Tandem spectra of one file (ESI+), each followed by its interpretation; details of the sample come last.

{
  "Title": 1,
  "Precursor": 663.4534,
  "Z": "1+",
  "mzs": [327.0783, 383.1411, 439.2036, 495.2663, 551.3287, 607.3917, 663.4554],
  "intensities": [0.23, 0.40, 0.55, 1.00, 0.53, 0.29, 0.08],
  "ann": ["", "C22H24O4P+", "C26H32O4P+", "C30H40O4P+ (loss of C12H24)", "C34H48O4P+ (loss of C8H16)", "C38H56O4P+ (loss of C4H8)", "precursor"]
}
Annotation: Neutral formula C42H63O4P ([M+H]+); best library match Tris(2,4-di-tert-butylphenyl)phosphate, SMILES CC(C)(C)c1ccc(OP(=O)(Oc2ccc(C(C)(C)C)cc2C(C)(C)C)Oc2ccc(C(C)(C)C)cc2C(C)(C)C)c(C(C)(C)C)c1. Observed at 13.1 min.

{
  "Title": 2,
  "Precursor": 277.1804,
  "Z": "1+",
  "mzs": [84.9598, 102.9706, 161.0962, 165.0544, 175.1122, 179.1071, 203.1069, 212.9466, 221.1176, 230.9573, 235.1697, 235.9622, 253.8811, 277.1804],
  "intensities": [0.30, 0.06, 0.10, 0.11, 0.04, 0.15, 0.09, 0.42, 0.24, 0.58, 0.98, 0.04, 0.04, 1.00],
  "ann": ["", "", "C11H13O+ (loss of C6H12O2)", "C9H9O3+ (loss of C8H16)", "C12H15O+ (loss of C5H10O2)", "C11H15O2+ (loss of C6H10O)", "C13H15O2+ (loss of C4H10O)", "", "C13H17O3+ (loss of C4H8)", "", "C15H23O2+ (loss of C2H2O)", "", "", "precursor"]
}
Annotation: Composition C17H25O3+; not identified further. Confidence 0.99. Observed at 13.5 min.

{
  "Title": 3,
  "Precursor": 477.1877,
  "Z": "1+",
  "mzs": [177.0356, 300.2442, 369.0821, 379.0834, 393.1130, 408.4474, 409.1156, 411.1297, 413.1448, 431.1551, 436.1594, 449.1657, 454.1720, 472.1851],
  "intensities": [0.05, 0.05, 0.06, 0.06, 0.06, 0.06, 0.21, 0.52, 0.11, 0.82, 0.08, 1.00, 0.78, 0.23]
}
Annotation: Unassigned. Observed at 13.4 min.

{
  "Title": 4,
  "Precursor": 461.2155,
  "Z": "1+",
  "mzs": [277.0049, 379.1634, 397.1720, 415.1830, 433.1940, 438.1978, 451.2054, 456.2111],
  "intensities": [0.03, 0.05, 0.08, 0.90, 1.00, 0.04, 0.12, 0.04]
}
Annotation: Not annotated. Observed at 13.4 min.

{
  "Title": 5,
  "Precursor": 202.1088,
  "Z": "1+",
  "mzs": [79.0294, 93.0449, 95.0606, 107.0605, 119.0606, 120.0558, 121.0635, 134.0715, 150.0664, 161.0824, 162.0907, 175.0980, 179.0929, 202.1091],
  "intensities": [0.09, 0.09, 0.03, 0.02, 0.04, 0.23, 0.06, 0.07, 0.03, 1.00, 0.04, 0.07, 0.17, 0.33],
  "ann": ["C4H3N2+ (loss of C6H9N3)", "C5H5N2+ (loss of C5H7N3)", "", "", "", "C6H6N3+ (loss of C4H6N2)", "", "C7H8N3+ (loss of C3H4N2)", "", "C8H9N4+ (loss of C2H3N)", "", "C9H11N4+ (loss of HCN)", "", "precursor"]
}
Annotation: Composition C10H12N5+; not identified further. Confidence 0.99. Observed at 12.9 min.

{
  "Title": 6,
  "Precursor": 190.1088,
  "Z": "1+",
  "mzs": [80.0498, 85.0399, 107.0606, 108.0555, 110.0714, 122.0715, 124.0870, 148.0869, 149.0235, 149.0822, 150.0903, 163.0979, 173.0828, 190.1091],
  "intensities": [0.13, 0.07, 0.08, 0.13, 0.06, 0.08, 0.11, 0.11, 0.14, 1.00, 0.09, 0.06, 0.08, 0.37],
  "ann": ["C5H6N+ (loss of C4H6N4)", "", "C6H7N2+ (loss of C3H5N3)", "C5H6N3+ (loss of C4H6N2)", "C5H8N3+ (loss of C4H4N2)", "C6H8N3+ (loss of C3H4N2)", "C6H10N3+ (loss of C3H2N2)", "C8H10N3+ (loss of CH2N2)", "", "C7H9N4+ (loss of C2H3N)", "", "C8H11N4+ (loss of HCN)", "C9H9N4+ (loss of NH3)", "precursor"]
}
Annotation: Composition C9H12N5+; not identified further. Confidence 0.99. Observed at 12.9 min.

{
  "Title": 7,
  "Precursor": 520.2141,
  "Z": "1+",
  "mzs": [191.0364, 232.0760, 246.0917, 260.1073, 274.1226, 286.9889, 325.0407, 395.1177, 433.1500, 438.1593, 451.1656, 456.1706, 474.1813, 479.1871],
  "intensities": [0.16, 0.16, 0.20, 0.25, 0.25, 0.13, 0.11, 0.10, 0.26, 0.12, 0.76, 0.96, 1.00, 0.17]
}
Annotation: Unknown. Observed at 13.3 min.

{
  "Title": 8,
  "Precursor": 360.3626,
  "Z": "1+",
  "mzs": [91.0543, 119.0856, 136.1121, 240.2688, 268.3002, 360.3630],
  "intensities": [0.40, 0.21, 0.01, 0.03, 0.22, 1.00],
  "ann": ["C7H7+", "C9H11+", "", "C16H34N+ (loss of C9H12)", "C18H38N+ (loss of C7H8)", "precursor"]
}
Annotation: [M]+ of C25H46N: Cetalkonium, CCCCCCCCCCCCCCCC[N+](C)(C)Cc1ccccc1, or an isomer much like it. Likely class: Benzene and substituted derivatives. Confidence 0.96. Observed at 13.2 min.
Chance of each structure for C25H46N [M]+: 96% Cetalkonium, CCCCCCCCCCCCCCCC[N+](C)(C)Cc1ccccc1; 4% other

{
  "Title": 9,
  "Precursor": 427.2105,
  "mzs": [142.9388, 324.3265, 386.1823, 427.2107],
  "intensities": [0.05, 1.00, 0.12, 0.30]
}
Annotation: No confident match or formula. Observed at 13.0 min.

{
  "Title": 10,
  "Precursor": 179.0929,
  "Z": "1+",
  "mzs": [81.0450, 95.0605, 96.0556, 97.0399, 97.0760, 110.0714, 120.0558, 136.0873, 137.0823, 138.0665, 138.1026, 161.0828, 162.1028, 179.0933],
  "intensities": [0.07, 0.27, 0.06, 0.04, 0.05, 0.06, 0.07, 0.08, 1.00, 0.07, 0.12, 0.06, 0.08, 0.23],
  "ann": ["C4H5N2+ (loss of C4H6N2O)", "C5H7N2+ (loss of C3H4N2O)", "C4H6N3+ (loss of C4H5NO)", "C4H5N2O+ (loss of C4H6N2)", "C5H9N2+ (loss of C3H2N2O)", "C5H8N3+ (loss of C3H3NO)", "C6H6N3+ (loss of C2H5NO)", "C7H10N3+ (loss of HNCO)", "C6H9N4+ (loss of C2H2O)", "C6H8N3O+ (loss of C2H3N)", "", "C8H9N4+ (loss of H2O)", "", "precursor"]
}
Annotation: Composition C8H11N4O+; not identified further. Confidence 0.96. Observed at 12.9 min.

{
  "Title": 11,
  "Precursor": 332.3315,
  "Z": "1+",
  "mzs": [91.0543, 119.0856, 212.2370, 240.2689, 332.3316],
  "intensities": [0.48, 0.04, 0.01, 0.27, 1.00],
  "ann": ["C7H7+", "C9H11+", "", "C16H34N+ (loss of C7H8)", "precursor"]
}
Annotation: Composition C23H42N+; not identified further. Confidence 1.00. Observed at 12.9 min.

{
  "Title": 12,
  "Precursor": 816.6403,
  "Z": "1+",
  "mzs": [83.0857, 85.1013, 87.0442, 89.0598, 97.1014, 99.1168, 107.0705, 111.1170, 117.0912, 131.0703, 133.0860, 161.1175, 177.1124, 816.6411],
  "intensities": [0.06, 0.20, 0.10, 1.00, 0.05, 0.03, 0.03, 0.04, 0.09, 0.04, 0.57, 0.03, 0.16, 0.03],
  "ann": ["C6H11+", "C6H13+", "C4H7O2+", "C4H9O2+", "C7H13+", "", "", "", "C6H13O2+", "C6H11O3+", "C6H13O3+", "", "C8H17O4+", "precursor"]
}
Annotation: Likely formula C42H86O13 ([M+NH4]+, ion C42H90NO13+). Confidence 0.97. Observed at 13.1 min.
Chance of each structure for C42H86O13 [M+NH4]+: 30% CCCCCCCCCCCCCCCCCCOCCOCCOCCOCCOCCOCCOCCOCCOCCOCCOCCOCCO; 70% other

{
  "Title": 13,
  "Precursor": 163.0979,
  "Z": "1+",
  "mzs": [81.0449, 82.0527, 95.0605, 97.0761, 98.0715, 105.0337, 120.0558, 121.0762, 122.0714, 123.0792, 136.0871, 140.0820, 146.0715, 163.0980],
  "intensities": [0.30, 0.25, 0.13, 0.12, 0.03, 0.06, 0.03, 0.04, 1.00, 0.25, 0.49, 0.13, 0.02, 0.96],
  "ann": ["C4H5N2+ (loss of C4H6N2)", "", "C5H7N2+ (loss of C3H4N2)", "C5H9N2+ (loss of C3H2N2)", "", "", "", "", "C6H8N3+ (loss of C2H3N)", "C6H9N3+•", "C7H10N3+ (loss of HCN)", "", "", "precursor"]
}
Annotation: Composition C8H11N4+; not identified further. Confidence 1.00. Observed at 12.9 min.

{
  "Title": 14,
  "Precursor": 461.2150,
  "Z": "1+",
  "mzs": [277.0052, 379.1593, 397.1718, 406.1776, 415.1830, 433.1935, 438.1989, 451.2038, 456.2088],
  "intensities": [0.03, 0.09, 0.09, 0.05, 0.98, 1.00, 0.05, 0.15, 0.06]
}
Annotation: No annotation. Observed at 13.3 min.

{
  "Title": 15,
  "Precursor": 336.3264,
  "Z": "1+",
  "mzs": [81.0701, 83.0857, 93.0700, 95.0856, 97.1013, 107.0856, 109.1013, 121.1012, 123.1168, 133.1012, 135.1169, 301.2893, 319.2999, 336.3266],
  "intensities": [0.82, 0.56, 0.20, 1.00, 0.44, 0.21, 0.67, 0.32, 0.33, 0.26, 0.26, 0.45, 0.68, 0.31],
  "ann": ["C6H9+", "C6H11+", "C7H9+", "C7H11+", "C7H13+", "C8H11+", "C8H13+", "C9H13+", "C9H15+", "C10H13+", "C10H15+", "C22H37+ (loss of H2O + NH3)", "C22H39O+ (loss of NH3)", "precursor"]
}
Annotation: Likely formula C22H41NO ([M+H]+, ion C22H42NO+). Confidence 0.95. Observed at 12.8 min.

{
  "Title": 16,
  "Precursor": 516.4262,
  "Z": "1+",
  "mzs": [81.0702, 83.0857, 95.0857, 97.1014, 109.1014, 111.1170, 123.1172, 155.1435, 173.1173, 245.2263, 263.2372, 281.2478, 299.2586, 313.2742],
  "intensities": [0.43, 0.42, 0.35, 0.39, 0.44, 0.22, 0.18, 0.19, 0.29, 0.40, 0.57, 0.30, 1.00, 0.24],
  "ann": ["C6H9+", "C6H11+", "C7H11+", "C7H13+", "C8H13+", "C8H15+", "C9H15+", "C10H19O+", "C9H17O3+", "C18H29+", "C18H31O+", "C18H33O2+", "C18H35O3+", "C19H37O3+"]
}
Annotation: Likely formula C29H54O6 ([M+NH4]+, ion C29H58NO6+). Confidence 0.97. Observed at 12.9 min.

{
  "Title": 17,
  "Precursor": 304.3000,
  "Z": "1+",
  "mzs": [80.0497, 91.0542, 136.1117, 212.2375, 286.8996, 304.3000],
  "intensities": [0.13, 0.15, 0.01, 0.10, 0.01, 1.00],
  "ann": ["C5H6N+", "C7H7+", "C9H14N+ (loss of C12H24)", "C14H30N+ (loss of C7H8)", "", "precursor"]
}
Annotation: Composition C21H38N+; not identified further. Likely class: Benzene and substituted derivatives. Confidence 1.00. Observed at 12.9 min.

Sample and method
Source given for the study: environmental samples
Instrument: Q Exactive
Sample: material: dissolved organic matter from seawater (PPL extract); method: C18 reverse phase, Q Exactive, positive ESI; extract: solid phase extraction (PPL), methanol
Title: Lab ETNP 2017 and 2018
Tags: DOM, marine metabolomes
